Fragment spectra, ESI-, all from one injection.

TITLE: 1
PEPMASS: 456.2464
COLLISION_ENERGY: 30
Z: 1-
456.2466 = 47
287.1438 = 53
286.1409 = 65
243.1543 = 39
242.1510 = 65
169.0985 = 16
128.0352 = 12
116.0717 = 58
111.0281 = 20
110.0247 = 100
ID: Ion C20H34N5O7-, likely [M-H]- of C20H35N5O7; structure open. Class: Carboxylic acids and derivatives. (p = 0.98). Elutes at 3.4 min.
Fragment ions: m/z 110.0247 C5H4NO2- | m/z 116.0717 C5H10NO2- | m/z 128.0352 C5H6NO3- | m/z 169.0985 C8H13N2O2- | m/z 242.1510 C11H20N3O3- | m/z 286.1409 C12H20N3O5- | m/z 456.2466 precursor

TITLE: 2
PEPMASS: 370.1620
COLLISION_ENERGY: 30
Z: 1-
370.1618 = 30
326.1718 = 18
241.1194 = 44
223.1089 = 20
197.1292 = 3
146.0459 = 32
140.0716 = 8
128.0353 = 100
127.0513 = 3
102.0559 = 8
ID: The ion is C16H24N3O7-. (p = 1.00). Elutes at 3.3 min.
Fragment ions: m/z 102.0559 C4H8NO2- | m/z 128.0353 C5H6NO3- | m/z 140.0716 C7H10NO2- | m/z 146.0459 C5H8NO4- | m/z 223.1089 C11H15N2O3- | m/z 241.1194 C11H17N2O4- | m/z 326.1718 C15H24N3O5- | m/z 370.1618 precursor

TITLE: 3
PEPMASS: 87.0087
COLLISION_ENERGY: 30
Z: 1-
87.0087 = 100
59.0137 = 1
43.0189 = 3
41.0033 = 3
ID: The ion is C3H3O3-. (p = 1.00). Elutes at 3.4 min.
Fragment ions: m/z 41.0033 C2HO- | m/z 43.0189 C2H3O- | m/z 59.0137 C2H3O2- | m/z 87.0087 precursor

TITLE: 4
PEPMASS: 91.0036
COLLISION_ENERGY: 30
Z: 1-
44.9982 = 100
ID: The ion is C2H3O4-. (p = 0.91). Elutes at 3.3 min.
Fragment ions: m/z 44.9982 CHO2-

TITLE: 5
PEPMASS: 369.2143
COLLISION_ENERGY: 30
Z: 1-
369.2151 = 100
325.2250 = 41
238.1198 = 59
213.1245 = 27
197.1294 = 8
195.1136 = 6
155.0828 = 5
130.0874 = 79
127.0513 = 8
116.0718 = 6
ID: The ion is C17H29N4O5-. (p = 0.98). Elutes at 3.2 min.
Fragment ions: m/z 116.0718 C5H10NO2- | m/z 127.0513 C5H7N2O2- | m/z 130.0874 C6H12NO2- | m/z 155.0828 C7H11N2O2- | m/z 195.1136 C10H15N2O2- | m/z 197.1294 C10H17N2O2- | m/z 213.1245 C10H17N2O3- | m/z 238.1198 C11H16N3O3- | m/z 325.2250 C16H29N4O3- | m/z 369.2151 precursor

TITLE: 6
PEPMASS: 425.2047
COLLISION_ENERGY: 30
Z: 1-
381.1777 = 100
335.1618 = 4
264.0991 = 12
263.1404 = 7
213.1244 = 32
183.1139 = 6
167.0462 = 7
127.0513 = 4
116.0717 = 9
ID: Ion C19H29N4O7-, likely [M-H]- of C19H30N4O7; structure open. Class: Polypeptides. (p = 0.98). Elutes at 3.3 min.
Ranked candidates for C19H30N4O7 [M-H]-: CC(C)C(NC(=O)C1CCCN1C(=O)C(NC(=O)C1CCC(=O)N1)C(C)O)C(=O)O (in silico) 0.20 | not listed 0.80
Fragment ions: m/z 116.0717 C5H10NO2- | m/z 127.0513 C5H7N2O2- | m/z 167.0462 C7H7N2O3- | m/z 183.1139 C9H15N2O2- | m/z 213.1244 C10H17N2O3- | m/z 263.1404 C14H19N2O3- | m/z 264.0991 C12H14N3O4- | m/z 381.1777 C17H25N4O6-

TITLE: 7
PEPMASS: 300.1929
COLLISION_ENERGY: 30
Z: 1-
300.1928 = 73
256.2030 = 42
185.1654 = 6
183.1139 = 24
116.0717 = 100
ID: The ion is C14H26N3O4-. (p = 1.00). Elutes at 3.3 min.
Fragment ions: m/z 116.0717 C5H10NO2- | m/z 183.1139 C9H15N2O2- | m/z 185.1654 C10H21N2O- | m/z 256.2030 C13H26N3O2- | m/z 300.1928 precursor

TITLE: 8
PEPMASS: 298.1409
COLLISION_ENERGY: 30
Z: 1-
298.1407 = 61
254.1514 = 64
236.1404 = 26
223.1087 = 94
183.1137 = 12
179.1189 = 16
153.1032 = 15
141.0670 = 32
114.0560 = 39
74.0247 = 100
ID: The ion is C13H20N3O5-. Possibly formed in the source. (p = 1.00). Elutes at 3.3 min.
Fragment ions: m/z 74.0247 C2H4NO2- | m/z 114.0560 C5H8NO2- | m/z 141.0670 C6H9N2O2- | m/z 153.1032 C8H13N2O- | m/z 179.1189 C10H15N2O- | m/z 183.1137 C9H15N2O2- | m/z 223.1087 C11H15N2O3- | m/z 236.1404 C12H18N3O2- | m/z 254.1514 C12H20N3O3- | m/z 298.1407 precursor

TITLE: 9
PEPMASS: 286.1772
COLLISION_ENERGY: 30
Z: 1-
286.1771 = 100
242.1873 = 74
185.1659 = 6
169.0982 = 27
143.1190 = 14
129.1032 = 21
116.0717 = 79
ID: The ion is C13H24N3O4-. Possibly formed in the source. (p = 1.00). Elutes at 3.3 min.
Fragment ions: m/z 116.0717 C5H10NO2- | m/z 129.1032 C6H13N2O- | m/z 143.1190 C7H15N2O- | m/z 169.0982 C8H13N2O2- | m/z 185.1659 C10H21N2O- | m/z 242.1873 C12H24N3O2- | m/z 286.1771 precursor

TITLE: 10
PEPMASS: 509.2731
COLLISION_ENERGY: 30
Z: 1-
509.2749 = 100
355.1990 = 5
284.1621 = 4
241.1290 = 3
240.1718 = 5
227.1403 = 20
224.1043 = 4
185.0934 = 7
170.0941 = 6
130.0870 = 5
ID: The ion is C23H37N6O7-. This ion alone may not settle the call. (p = 0.92). Elutes at 3.4 min.
Fragment ions: m/z 130.0870 C6H12NO2- | m/z 170.0941 C7H12N3O2- | m/z 185.0934 C8H13N2O3- | m/z 224.1043 C10H14N3O3- | m/z 227.1403 C11H19N2O3- | m/z 240.1718 C12H22N3O2- | m/z 241.1290 C9H21O7- | m/z 284.1621 C13H22N3O4- | m/z 355.1990 C16H27N4O5- | m/z 509.2749 precursor

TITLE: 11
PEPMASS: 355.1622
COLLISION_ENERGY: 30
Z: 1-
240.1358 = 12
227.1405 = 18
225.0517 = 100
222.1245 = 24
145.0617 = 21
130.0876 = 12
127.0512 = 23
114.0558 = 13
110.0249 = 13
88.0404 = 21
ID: The ion is C15H23N4O6-. (p = 0.94). Elutes at 3.3 min.
Fragment ions: m/z 88.0404 C3H6NO2- | m/z 110.0249 C5H4NO2- | m/z 114.0558 C5H8NO2- | m/z 127.0512 C5H7N2O2- | m/z 130.0876 C6H12NO2- | m/z 145.0617 C5H9N2O3- | m/z 222.1245 C11H16N3O2- | m/z 225.0517 C9H9N2O5- | m/z 227.1405 C11H19N2O3- | m/z 240.1358 C11H18N3O3-

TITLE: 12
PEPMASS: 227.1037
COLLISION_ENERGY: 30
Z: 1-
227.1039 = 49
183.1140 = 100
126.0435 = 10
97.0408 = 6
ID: The ion is C10H15N2O4-. Possibly formed in the source. (p = 1.00). Elutes at 3.3 min.
Fragment ions: m/z 97.0408 C4H5N2O- | m/z 126.0435 C5H6N2O2-• | m/z 183.1140 C9H15N2O2- | m/z 227.1039 precursor

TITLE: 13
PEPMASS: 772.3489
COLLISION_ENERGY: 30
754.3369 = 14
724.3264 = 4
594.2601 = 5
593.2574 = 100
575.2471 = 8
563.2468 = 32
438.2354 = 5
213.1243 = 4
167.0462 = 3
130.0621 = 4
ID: Unassigned. Elutes at 3.3 min.

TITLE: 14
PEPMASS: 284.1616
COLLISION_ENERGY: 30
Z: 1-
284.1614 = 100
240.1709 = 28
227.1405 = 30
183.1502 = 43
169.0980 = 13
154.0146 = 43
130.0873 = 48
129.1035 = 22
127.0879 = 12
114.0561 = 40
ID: The ion is C13H22N3O4-. Possibly formed in the source. (p = 1.00). Elutes at 3.3 min.
Fragment ions: m/z 114.0561 C5H8NO2- | m/z 127.0879 C6H11N2O- | m/z 129.1035 C6H13N2O- | m/z 130.0873 C6H12NO2- | m/z 154.0146 C6H4NO4- | m/z 169.0980 C8H13N2O2- | m/z 183.1502 C10H19N2O- | m/z 227.1405 C11H19N2O3- | m/z 240.1709 C12H22N3O2- | m/z 284.1614 precursor

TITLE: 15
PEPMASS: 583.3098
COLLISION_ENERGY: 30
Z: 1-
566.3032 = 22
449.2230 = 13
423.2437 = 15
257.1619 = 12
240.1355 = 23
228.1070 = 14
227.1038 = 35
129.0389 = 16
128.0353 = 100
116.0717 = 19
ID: Ion C26H43N6O9-, likely [M-H]- of C26H44N6O9; structure open. (p = 1.00). Elutes at 3.4 min.
Fragment ions: m/z 116.0717 C5H10NO2- | m/z 128.0353 C5H6NO3- | m/z 227.1038 C10H15N2O4- | m/z 240.1355 C11H18N3O3- | m/z 257.1619 C11H21N4O3-

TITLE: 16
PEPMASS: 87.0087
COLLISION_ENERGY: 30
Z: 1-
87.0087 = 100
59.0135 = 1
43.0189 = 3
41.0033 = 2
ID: The ion is C3H3O3-. (p = 1.00). Elutes at 3.3 min.
Fragment ions: m/z 41.0033 C2HO- | m/z 43.0189 C2H3O- | m/z 59.0135 C2H3O2- | m/z 87.0087 precursor

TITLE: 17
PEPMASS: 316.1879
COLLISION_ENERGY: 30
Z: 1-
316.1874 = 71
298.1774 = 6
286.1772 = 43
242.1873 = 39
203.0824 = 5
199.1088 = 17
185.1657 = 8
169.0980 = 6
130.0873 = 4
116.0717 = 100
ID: Ion C14H26N3O5-, likely [M-H]- of C14H27N3O5; structure open. Class: Carboxylic acids and derivatives. (p = 0.92). Elutes at 3.3 min.
Fragment ions: m/z 116.0717 C5H10NO2- | m/z 169.0980 C8H13N2O2- | m/z 185.1657 C10H21N2O- | m/z 199.1088 C9H15N2O3- | m/z 203.0824 C11H11N2O2- | m/z 242.1873 C12H24N3O2- | m/z 286.1772 C13H24N3O4- | m/z 298.1774 C14H24N3O4- | m/z 316.1874 precursor

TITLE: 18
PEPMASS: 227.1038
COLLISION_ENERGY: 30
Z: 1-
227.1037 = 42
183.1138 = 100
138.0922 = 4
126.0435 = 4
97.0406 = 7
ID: The ion is C10H15N2O4-. (p = 1.00). Elutes at 3.3 min.
Fragment ions: m/z 97.0406 C4H5N2O- | m/z 183.1138 C9H15N2O2- | m/z 227.1037 precursor

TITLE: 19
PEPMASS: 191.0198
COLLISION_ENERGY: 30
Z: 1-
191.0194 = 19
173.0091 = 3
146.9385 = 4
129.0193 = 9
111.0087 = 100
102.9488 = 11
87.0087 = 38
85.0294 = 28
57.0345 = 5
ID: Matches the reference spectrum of Citric acid. Formula C6H8O7, ion [M-H]-, structure O=C(O)CC(O)(CC(=O)O)C(=O)O. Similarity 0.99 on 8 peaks. Elutes at 3.3 min.
Fragment ions: m/z 57.0345 C3H5O- | m/z 85.0294 C4H5O2- | m/z 87.0087 C3H3O3- | m/z 111.0087 C5H3O3- | m/z 129.0193 C5H5O4- | m/z 173.0091 C6H5O6- | m/z 191.0194 precursor

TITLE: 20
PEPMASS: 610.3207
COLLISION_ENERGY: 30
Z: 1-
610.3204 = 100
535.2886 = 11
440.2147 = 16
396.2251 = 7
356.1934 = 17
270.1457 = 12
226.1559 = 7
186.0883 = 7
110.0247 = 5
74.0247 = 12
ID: Ion C27H44N7O9-, likely [M-H]- of C27H45N7O9; structure open. (p = 0.94). Elutes at 3.3 min.
Fragment ions: m/z 74.0247 C2H4NO2- | m/z 110.0247 C5H4NO2- | m/z 186.0883 C7H12N3O3- | m/z 226.1559 C11H20N3O2- | m/z 270.1457 C12H20N3O4- | m/z 396.2251 C18H30N5O5- | m/z 440.2147 C19H30N5O7- | m/z 535.2886 C25H39N6O7- | m/z 610.3204 precursor

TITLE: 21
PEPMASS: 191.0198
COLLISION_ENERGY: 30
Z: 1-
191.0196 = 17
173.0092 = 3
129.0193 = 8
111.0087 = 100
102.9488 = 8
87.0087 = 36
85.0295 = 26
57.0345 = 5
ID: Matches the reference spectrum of Citric acid. Formula C6H8O7, ion [M-H]-, structure O=C(O)CC(O)(CC(=O)O)C(=O)O. No standard was run, so an isomer is possible. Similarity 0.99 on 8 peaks. Elutes at 3.3 min.
Fragment ions: m/z 57.0345 C3H5O- | m/z 85.0295 C4H5O2- | m/z 87.0087 C3H3O3- | m/z 111.0087 C5H3O3- | m/z 129.0193 C5H5O4- | m/z 173.0092 C6H5O6- | m/z 191.0196 precursor

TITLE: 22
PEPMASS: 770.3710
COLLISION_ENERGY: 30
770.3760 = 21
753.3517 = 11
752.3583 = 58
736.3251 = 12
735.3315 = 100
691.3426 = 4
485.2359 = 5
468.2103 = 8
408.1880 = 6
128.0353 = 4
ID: No annotation. Elutes at 3.4 min.

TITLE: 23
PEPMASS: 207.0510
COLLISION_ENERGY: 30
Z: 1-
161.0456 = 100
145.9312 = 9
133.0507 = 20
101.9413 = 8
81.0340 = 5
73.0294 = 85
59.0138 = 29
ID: The ion is C7H11O7-. (p = 1.00). Elutes at 3.3 min.
Fragment ions: m/z 59.0138 C2H3O2- | m/z 73.0294 C3H5O2- | m/z 81.0340 C5H5O- | m/z 133.0507 C5H9O4- | m/z 161.0456 C6H9O5-

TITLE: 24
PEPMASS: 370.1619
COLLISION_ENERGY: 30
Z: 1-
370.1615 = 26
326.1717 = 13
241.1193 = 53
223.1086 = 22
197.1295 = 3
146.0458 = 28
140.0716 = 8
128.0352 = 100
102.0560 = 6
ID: The ion is C16H24N3O7-. (p = 1.00). Elutes at 3.4 min.
Fragment ions: m/z 102.0560 C4H8NO2- | m/z 128.0352 C5H6NO3- | m/z 140.0716 C7H10NO2- | m/z 146.0458 C5H8NO4- | m/z 223.1086 C11H15N2O3- | m/z 241.1193 C11H17N2O4- | m/z 326.1717 C15H24N3O5- | m/z 370.1615 precursor

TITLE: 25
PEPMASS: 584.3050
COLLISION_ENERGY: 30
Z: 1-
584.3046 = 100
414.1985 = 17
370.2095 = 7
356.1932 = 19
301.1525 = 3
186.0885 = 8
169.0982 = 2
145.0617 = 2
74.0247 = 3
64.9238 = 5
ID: Ion C25H42N7O9-, likely [M-H]- of C25H43N7O9; structure open. (p = 0.96). Elutes at 3.3 min.
Fragment ions: m/z 74.0247 C2H4NO2- | m/z 145.0617 C5H9N2O3- | m/z 169.0982 C8H13N2O2- | m/z 186.0885 C7H12N3O3- | m/z 301.1525 C12H21N4O5- | m/z 370.2095 C16H28N5O5- | m/z 414.1985 C17H28N5O7- | m/z 584.3046 precursor

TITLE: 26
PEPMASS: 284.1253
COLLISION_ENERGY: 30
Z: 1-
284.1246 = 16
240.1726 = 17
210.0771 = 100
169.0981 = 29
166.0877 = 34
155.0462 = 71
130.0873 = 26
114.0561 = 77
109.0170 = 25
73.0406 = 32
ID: Tentative composition C12H18N3O5-. Possibly formed in the source. (p = 0.51). Elutes at 3.4 min.
Fragment ions: m/z 73.0406 C2H5N2O- | m/z 109.0170 C5H3NO2-• | m/z 114.0561 C5H8NO2- | m/z 130.0873 C6H12NO2- | m/z 155.0462 C6H7N2O3- | m/z 166.0877 C9H12NO2- | m/z 169.0981 C8H13N2O2- | m/z 210.0771 C10H12NO4- | m/z 284.1246 precursor

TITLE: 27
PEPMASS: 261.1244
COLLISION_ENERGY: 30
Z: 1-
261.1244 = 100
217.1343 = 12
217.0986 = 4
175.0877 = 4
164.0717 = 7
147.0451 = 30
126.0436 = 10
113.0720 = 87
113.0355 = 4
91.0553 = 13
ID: The ion is C14H17N2O3-. Class: Carboxylic acids and derivatives. Possibly formed in the source. (p = 1.00). Elutes at 3.3 min.
Fragment ions: m/z 91.0553 C7H7- | m/z 113.0355 C4H5N2O2- | m/z 113.0720 C5H9N2O- | m/z 126.0436 C5H6N2O2-• | m/z 147.0451 C9H7O2- | m/z 164.0717 C9H10NO2- | m/z 175.0877 C10H11N2O- | m/z 217.0986 C12H13N2O2- | m/z 217.1343 C13H17N2O- | m/z 261.1244 precursor

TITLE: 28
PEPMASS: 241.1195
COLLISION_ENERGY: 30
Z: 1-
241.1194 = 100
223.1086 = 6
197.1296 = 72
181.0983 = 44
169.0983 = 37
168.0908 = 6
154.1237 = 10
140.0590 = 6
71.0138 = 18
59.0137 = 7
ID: The ion is C11H17N2O4-. Possibly formed in the source. (p = 1.00). Elutes at 3.4 min.
Fragment ions: m/z 59.0137 C2H3O2- | m/z 71.0138 C3H3O2- | m/z 154.1237 C9H16NO- | m/z 169.0983 C8H13N2O2- | m/z 181.0983 C9H13N2O2- | m/z 197.1296 C10H17N2O2- | m/z 223.1086 C11H15N2O3- | m/z 241.1194 precursor

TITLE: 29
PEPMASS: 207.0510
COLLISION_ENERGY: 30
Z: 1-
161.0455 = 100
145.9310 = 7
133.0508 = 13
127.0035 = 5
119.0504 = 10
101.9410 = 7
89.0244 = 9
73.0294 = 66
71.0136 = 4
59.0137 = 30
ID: The ion is C7H11O7-. (p = 1.00). Elutes at 3.3 min.
Fragment ions: m/z 59.0137 C2H3O2- | m/z 71.0136 C3H3O2- | m/z 73.0294 C3H5O2- | m/z 89.0244 C3H5O3- | m/z 127.0035 C5H3O4- | m/z 133.0508 C5H9O4- | m/z 161.0455 C6H9O5-

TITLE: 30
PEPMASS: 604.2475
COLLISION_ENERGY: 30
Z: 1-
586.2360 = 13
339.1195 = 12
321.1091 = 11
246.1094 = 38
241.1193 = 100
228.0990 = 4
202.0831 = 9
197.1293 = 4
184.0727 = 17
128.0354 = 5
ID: Ion C24H38N5O13-, likely [M-H]- of C24H39N5O13; structure open. (p = 0.99). Elutes at 3.3 min.
Fragment ions: m/z 128.0354 C5H6NO3- | m/z 184.0727 C7H10N3O3- | m/z 197.1293 C10H17N2O2- | m/z 202.0831 C7H12N3O4- | m/z 228.0990 C9H14N3O4- | m/z 241.1193 C11H17N2O4- | m/z 246.1094 C9H16N3O5- | m/z 321.1091 C15H17N2O6- | m/z 339.1195 C15H19N2O7- | m/z 586.2360 C24H36N5O12-

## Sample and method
Organism or sample type: Lacticaseibacillus casei
Instrument: Thermo Orbitrap Exploris 120
Study design: Evolved and wild-type Lacticaseibacillus casei were exposed to hydrogen peroxide oxidative stress for 2 hours. Untargeted metabolomics compared the metabolic pathways of the two strains in positive and negative ion modes.
Preparation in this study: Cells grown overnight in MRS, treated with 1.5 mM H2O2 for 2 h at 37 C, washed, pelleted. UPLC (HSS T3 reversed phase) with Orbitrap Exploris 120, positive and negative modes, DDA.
Treatment: hydrogen peroxide oxidative stress
Material: bacterial cells
Time: 2 hours
Dose: 1.5 mM
Method: negative ion mode, reversed phase
Genotype: wild type
Medium: MRS
Dataset: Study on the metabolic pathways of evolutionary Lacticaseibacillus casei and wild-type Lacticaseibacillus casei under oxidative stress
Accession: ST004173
